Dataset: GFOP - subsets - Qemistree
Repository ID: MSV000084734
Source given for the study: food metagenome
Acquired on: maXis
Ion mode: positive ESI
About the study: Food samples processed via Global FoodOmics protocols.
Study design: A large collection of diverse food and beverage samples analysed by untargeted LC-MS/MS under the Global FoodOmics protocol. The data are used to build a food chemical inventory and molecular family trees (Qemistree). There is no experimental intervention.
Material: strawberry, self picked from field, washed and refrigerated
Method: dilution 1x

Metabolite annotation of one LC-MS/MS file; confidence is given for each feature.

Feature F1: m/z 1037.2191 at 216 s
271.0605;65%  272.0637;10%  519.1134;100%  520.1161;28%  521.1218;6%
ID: Composition C48H45O26+; not identified further. Confidence 0.96.
Assigned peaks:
  519.1134 C24H23O13+
  271.0605 C15H11O5+

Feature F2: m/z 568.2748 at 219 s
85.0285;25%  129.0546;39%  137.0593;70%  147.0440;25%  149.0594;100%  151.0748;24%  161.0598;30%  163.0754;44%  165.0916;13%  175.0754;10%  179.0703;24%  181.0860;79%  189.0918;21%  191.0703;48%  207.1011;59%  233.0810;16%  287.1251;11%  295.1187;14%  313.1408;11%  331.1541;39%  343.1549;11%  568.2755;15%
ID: Likely formula C28H38O11 ([M+NH4]+, ion C28H42NO11+). Confidence 0.96.
Assigned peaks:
  568.2755 C28H42NO11+ precursor
  343.1549 C20H23O5+
  331.1541 C19H23O5+
  295.1187 C15H19O6+
  233.0810 C13H13O4+
  207.1011 C12H15O3+
  191.0703 C11H11O3+
  189.0918 C12H13O2+
  181.0860 C10H13O3+
  179.0703 C10H11O3+
  175.0754 C11H11O2+
  165.0916 C10H13O2+
  163.0754 C10H11O2+
  161.0598 C10H9O2+
  151.0748 C9H11O2+
  149.0594 C9H9O2+
  147.0440 C9H7O2+
  137.0593 C8H9O2+
  129.0546 C6H9O3+
  85.0285 C4H5O2+

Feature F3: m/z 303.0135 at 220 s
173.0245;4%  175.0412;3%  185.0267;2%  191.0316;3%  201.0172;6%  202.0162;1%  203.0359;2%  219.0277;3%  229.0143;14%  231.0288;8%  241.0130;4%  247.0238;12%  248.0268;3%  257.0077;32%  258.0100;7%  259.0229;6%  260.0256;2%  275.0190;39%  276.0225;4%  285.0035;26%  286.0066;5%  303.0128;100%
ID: [M+H]+, C14H6O8, c12cc(O)c(O)c3oc(=O)c4cc(O)c(O)c(oc1=O)c4c32, Ellagic acid [level 2].
Assigned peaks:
  303.0128 C14H7O8+ precursor
  275.0190 C13H7O7+
  259.0229 C13H7O6+
  247.0238 C12H7O6+
  231.0288 C12H7O5+

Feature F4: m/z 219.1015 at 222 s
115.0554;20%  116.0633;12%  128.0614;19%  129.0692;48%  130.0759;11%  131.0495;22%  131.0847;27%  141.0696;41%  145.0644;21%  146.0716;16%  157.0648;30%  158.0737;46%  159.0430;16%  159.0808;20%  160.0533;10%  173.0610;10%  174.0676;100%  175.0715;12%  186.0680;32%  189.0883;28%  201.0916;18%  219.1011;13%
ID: Composition C13H15O3+; not identified further. Confidence 1.00.
Assigned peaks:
  219.1011 C13H15O3+ precursor
  201.0916 C13H13O2+
  186.0680 C12H10O2+•
  174.0676 C11H10O2+•
  159.0808 C11H11O+
  157.0648 C11H9O+
  145.0644 C10H9O+
  141.0696 C11H9+
  131.0847 C10H11+
  131.0495 C9H7O+
  129.0692 C10H9+
  128.0614 C10H8+•

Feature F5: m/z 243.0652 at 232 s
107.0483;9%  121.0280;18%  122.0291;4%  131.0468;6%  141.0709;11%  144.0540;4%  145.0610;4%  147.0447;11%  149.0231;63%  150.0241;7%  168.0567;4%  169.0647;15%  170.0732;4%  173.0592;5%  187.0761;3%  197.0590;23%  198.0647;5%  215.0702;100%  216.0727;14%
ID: Composition C14H11O4+; not identified further. Confidence 1.00.
Assigned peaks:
  215.0702 C13H11O3+
  197.0590 C13H9O2+
  173.0592 C11H9O2+
  169.0647 C12H9O+
  149.0231 C8H5O3+
  147.0447 C9H7O2+
  141.0709 C11H9+
  121.0280 C7H5O2+
  107.0483 C7H7O+

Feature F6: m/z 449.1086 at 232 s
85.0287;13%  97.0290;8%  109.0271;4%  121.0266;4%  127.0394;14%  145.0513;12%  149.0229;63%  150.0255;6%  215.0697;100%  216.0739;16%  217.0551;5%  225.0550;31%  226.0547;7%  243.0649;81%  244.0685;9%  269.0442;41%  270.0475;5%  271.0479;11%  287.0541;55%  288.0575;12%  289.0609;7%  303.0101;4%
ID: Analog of Hovetrichoside C (O=C1c2c(OC3OC(CO)C(O)C(O)C3O)cc(O)cc2OC1(O)Cc1ccc(O)cc1); mass difference -2.0157, -H2. That gives C21H20O11 ([M+H]+). Treat the relationship as a lead only.
Assigned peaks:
  287.0541 C15H11O6+
  269.0442 C15H9O5+
  243.0649 C14H11O4+
  225.0550 C14H9O3+
  215.0697 C13H11O3+
  149.0229 C8H5O3+
  127.0394 C6H7O3+
  97.0290 C5H5O2+
  85.0287 C4H5O2+

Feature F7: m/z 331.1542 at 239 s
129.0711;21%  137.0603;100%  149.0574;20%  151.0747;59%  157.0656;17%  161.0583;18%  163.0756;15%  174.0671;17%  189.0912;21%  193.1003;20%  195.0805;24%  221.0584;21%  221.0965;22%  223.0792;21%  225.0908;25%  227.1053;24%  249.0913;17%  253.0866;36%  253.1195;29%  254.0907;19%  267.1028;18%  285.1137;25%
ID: Likely formula C19H22O5 ([M+H]+, ion C19H23O5+). Confidence 0.98.
Assigned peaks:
  253.0866 C16H13O3+
  249.0913 C17H13O2+
  225.0908 C15H13O2+
  221.0965 C16H13O+
  195.0805 C14H11O+
  193.1003 C15H13+
  189.0912 C12H13O2+
  174.0671 C11H10O2+•
  163.0756 C10H11O2+
  157.0656 C11H9O+
  151.0747 C9H11O2+
  137.0603 C8H9O2+

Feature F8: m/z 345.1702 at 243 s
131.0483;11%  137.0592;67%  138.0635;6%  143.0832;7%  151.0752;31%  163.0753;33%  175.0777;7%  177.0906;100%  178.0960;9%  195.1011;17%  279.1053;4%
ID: Likely formula C20H24O5 ([M+H]+, ion C20H25O5+). Confidence 0.93.
Assigned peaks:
  195.1011 C11H15O3+
  177.0906 C11H13O2+
  163.0753 C10H11O2+
  151.0752 C9H11O2+
  137.0592 C8H9O2+
  131.0483 C9H7O+

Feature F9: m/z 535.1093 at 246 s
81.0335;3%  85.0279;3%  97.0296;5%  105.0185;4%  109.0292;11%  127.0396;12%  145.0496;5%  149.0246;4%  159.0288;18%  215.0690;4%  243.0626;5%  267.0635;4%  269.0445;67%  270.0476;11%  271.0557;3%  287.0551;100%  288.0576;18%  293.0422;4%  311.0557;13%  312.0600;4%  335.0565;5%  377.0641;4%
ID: Likely formula C24H22O14 ([M+H]+, ion C24H23O14+). Confidence 0.96.
Assigned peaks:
  335.0565 C19H11O6+
  311.0557 C17H11O6+
  287.0551 C15H11O6+
  269.0445 C15H9O5+
  159.0288 C6H7O5+
  145.0496 C6H9O4+
  127.0396 C6H7O3+
  109.0292 C6H5O2+

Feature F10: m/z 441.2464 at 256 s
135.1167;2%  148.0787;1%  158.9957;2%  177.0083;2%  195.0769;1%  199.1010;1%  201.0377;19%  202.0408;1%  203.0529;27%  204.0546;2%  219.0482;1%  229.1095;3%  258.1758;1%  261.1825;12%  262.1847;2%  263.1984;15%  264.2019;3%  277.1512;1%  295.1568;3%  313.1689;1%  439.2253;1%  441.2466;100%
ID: Likely formula C21H38O8 ([M+Na]+, ion C21H38NaO8+). Confidence 0.94.
Assigned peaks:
  441.2466 C21H38NaO8+ precursor
  263.1984 C15H28NaO2+
  261.1825 C15H26NaO2+
  219.0482 C6H12NaO7+
  203.0529 C6H12NaO6+
  201.0377 C6H10NaO6+
  135.1167 C10H15+

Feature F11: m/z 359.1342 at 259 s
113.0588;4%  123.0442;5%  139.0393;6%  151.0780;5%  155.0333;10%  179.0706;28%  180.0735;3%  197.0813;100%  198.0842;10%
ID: Likely formula C16H22O9 ([M+H]+, ion C16H23O9+). Confidence 0.99.
Assigned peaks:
  197.0813 C10H13O4+
  179.0706 C10H11O3+
  155.0333 C7H7O4+
  139.0393 C7H7O3+
  123.0442 C7H7O2+
  113.0588 C6H9O2+

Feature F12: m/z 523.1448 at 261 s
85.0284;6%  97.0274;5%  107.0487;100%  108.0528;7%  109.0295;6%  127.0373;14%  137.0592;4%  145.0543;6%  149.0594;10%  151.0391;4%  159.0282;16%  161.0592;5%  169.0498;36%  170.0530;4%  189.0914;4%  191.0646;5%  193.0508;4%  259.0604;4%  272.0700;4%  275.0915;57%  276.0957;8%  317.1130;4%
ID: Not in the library, but it fragments like 1-[2-(6-O-Acetyl-beta-D-glucopyranosyloxy)-4,6-dihydroxyphenyl]-3-(4-hydroxyphenyl)-1-propanone (CC(=O)OCC1OC(Oc2cc(O)cc(O)c2C(=O)CCc2ccc(O)cc2)C(O)C(O)C1O) offset by +43.9898 = +CO2. Likely C24H26O13, observed as [M+H]+. Probably a carboxyl group added; the site is not known. The scaffold is a hypothesis.
Assigned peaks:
  275.0915 C15H15O5+
  259.0604 C14H11O5+
  169.0498 C8H9O4+
  151.0391 C8H7O3+
  149.0594 C9H9O2+
  107.0487 C7H7O+
  85.0284 C4H5O2+

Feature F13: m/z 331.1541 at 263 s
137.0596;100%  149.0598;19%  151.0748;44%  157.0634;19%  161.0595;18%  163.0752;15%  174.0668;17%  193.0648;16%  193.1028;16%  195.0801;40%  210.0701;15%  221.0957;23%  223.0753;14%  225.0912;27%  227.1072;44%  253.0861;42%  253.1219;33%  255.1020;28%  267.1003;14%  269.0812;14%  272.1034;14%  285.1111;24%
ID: Composition C19H23O5+; not identified further. Confidence 1.00.
Assigned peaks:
  285.1111 C17H17O4+
  272.1034 C16H16O4+•
  269.0812 C16H13O4+
  255.1020 C16H15O3+
  253.1219 C17H17O2+
  253.0861 C16H13O3+
  227.1072 C15H15O2+
  225.0912 C15H13O2+
  221.0957 C16H13O+
  195.0801 C14H11O+
  174.0668 C11H10O2+•
  163.0752 C10H11O2+
  161.0595 C10H9O2+
  151.0748 C9H11O2+
  149.0598 C9H9O2+
  137.0596 C8H9O2+

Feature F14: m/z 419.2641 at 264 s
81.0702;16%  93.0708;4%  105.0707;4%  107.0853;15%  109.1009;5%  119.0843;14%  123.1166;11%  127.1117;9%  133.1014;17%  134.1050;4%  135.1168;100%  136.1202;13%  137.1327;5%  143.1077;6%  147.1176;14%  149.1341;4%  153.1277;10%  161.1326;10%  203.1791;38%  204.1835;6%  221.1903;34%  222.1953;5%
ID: Likely formula C21H38O8 ([M+H]+, ion C21H39O8+). Confidence 0.95.
Assigned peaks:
  221.1903 C15H25O+
  203.1791 C15H23+
  161.1326 C12H17+
  153.1277 C10H17O+
  147.1176 C11H15+
  137.1327 C10H17+
  135.1168 C10H15+
  133.1014 C10H13+
  127.1117 C8H15O+
  123.1166 C9H15+
  109.1009 C8H13+
  107.0853 C8H11+
  105.0707 C8H9+
  93.0708 C7H9+
  81.0702 C6H9+

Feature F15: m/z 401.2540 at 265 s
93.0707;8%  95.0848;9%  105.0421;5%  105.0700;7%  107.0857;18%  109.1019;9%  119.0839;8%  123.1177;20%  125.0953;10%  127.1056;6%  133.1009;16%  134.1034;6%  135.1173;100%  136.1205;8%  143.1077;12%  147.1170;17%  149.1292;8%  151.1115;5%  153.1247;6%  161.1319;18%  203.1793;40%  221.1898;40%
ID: Composition C21H37O7+; not identified further. Confidence 1.00.
Assigned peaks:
  221.1898 C15H25O+
  203.1793 C15H23+
  161.1319 C12H17+
  151.1115 C10H15O+
  147.1170 C11H15+
  135.1173 C10H15+
  133.1009 C10H13+
  125.0953 C8H13O+
  123.1177 C9H15+
  109.1019 C8H13+
  107.0857 C8H11+
  105.0700 C8H9+
  95.0848 C7H11+
  93.0707 C7H9+

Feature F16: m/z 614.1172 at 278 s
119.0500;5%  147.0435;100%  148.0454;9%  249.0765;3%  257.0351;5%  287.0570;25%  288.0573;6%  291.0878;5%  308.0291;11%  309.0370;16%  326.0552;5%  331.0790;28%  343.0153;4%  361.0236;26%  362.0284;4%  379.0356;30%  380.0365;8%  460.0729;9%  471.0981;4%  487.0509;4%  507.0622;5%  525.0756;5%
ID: Not annotated.

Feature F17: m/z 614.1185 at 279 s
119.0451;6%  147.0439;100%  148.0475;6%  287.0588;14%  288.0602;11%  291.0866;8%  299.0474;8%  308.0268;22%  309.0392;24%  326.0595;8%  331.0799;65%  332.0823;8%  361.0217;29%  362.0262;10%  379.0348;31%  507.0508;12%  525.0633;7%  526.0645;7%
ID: No confident match or formula.

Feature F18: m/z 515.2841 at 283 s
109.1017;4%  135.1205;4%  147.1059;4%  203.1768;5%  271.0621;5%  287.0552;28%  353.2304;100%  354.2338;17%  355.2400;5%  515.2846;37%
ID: Likely formula C24H44O10 ([M+Na]+, ion C24H44NaO10+). Confidence 0.93.
Assigned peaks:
  515.2846 C24H44NaO10+ precursor
  353.2304 C18H34NaO5+

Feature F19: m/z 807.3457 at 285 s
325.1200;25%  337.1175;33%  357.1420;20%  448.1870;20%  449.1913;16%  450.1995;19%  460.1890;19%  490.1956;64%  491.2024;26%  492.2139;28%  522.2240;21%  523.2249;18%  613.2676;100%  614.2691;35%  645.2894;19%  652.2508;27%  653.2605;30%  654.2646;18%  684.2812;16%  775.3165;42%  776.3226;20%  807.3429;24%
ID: Likely formula C41H50N4O13 ([M+H]+, ion C41H51N4O13+). Confidence 0.93.
Possible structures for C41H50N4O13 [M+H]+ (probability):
  C=CC1=C(C)C(Cc2[nH]c(C3c4[nH]c(Cc5[nH]c(C=O)c(C)c5CCOC5OC(CO)C(O)C(O)C5O)c(C)c4C(=O)C3C(=O)OC)c(CCC(=O)O)c2C)NC1=O, p=0.50
  other, p=0.50
Assigned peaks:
  807.3429 C41H51N4O13+ precursor
  775.3165 C40H47N4O12+
  684.2812 C39H42NO10+
  654.2646 C33H40N3O11+
  653.2605 C35H41O12+
  652.2508 C33H38N3O11+
  522.2240 C28H32N3O7+
  492.2139 C27H30N3O6+
  491.2024 C24H31N2O9+
  490.1956 C27H28N3O6+
  450.1995 C22H30N2O8+•
  449.1913 C22H29N2O8+
  448.1870 C25H26N3O5+
  337.1175 C19H17N2O4+
  325.1200 C21H15N3O+•

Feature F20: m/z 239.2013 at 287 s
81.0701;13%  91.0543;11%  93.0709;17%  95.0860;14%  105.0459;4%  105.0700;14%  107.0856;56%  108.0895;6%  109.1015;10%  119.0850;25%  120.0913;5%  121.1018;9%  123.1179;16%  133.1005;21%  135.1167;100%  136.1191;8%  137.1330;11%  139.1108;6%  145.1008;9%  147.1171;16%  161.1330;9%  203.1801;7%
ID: Composition C15H27O2+; not identified further. Confidence 1.00.
Assigned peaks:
  203.1801 C15H23+
  161.1330 C12H17+
  137.1330 C10H17+
  135.1167 C10H15+
  121.1018 C9H13+
  119.0850 C9H11+
  109.1015 C8H13+
  107.0856 C8H11+
  105.0700 C8H9+
  95.0860 C7H11+
  91.0543 C7H7+
  81.0701 C6H9+

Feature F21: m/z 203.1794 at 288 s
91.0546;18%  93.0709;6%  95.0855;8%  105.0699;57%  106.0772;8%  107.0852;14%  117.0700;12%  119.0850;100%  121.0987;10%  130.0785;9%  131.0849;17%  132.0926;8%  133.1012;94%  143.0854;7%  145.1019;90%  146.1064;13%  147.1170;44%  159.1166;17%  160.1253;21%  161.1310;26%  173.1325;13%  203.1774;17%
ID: Composition C15H23+; not identified further. Confidence 1.00.
Assigned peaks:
  203.1774 C15H23+ precursor
  173.1325 C13H17+
  160.1253 C12H16+•
  159.1166 C12H15+
  147.1170 C11H15+
  145.1019 C11H13+
  133.1012 C10H13+
  131.0849 C10H11+
  119.0850 C9H11+
  117.0700 C9H9+
  107.0852 C8H11+
  105.0699 C8H9+
  95.0855 C7H11+
  91.0546 C7H7+

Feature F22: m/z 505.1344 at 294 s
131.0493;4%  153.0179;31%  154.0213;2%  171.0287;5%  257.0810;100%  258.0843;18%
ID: Composition C24H25O12+; not identified further. Class: Flavonoids. Confidence 1.00.
Assigned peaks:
  257.0810 C15H13O4+
  171.0287 C7H7O5+
  153.0179 C7H5O4+
  131.0493 C9H7O+

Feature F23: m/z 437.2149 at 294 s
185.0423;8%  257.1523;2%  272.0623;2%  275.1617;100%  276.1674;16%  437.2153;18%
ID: Likely formula C21H34O8 ([M+Na]+, ion C21H34NaO8+). Confidence 0.97.
Assigned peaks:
  437.2153 C21H34NaO8+ precursor
  275.1617 C15H24NaO3+
  185.0423 C6H10NaO5+

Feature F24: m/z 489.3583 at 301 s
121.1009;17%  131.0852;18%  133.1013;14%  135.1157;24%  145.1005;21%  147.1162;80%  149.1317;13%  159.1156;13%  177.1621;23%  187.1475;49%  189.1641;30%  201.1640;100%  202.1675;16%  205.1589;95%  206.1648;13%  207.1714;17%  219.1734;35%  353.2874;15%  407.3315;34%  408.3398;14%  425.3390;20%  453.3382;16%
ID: Level 3: C30H48O5 | [M+H]+ | euscaphic acid or isomer | CC1CCC2(C(=O)O)CCC3(C)C(=CCC4C5(C)CC(O)C(O)C(C)(C)C5CCC43C)C2C1(C)O.
Assigned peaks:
  453.3382 C30H45O3+
  407.3315 C29H43O+
  205.1589 C14H21O+
  201.1640 C15H21+
  189.1641 C14H21+
  187.1475 C14H19+
  149.1317 C11H17+
  147.1162 C11H15+
  145.1005 C11H13+
  133.1013 C10H13+
  131.0852 C10H11+
  121.1009 C9H13+

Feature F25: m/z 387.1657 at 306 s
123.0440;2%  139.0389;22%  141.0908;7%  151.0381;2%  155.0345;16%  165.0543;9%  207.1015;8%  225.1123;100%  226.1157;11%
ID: Likely formula C18H26O9 ([M+H]+, ion C18H27O9+). Confidence 0.98.
Assigned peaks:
  225.1123 C12H17O4+
  207.1015 C12H15O3+
  165.0543 C9H9O3+
  155.0345 C7H7O4+
  141.0908 C8H13O2+
  139.0389 C7H7O3+
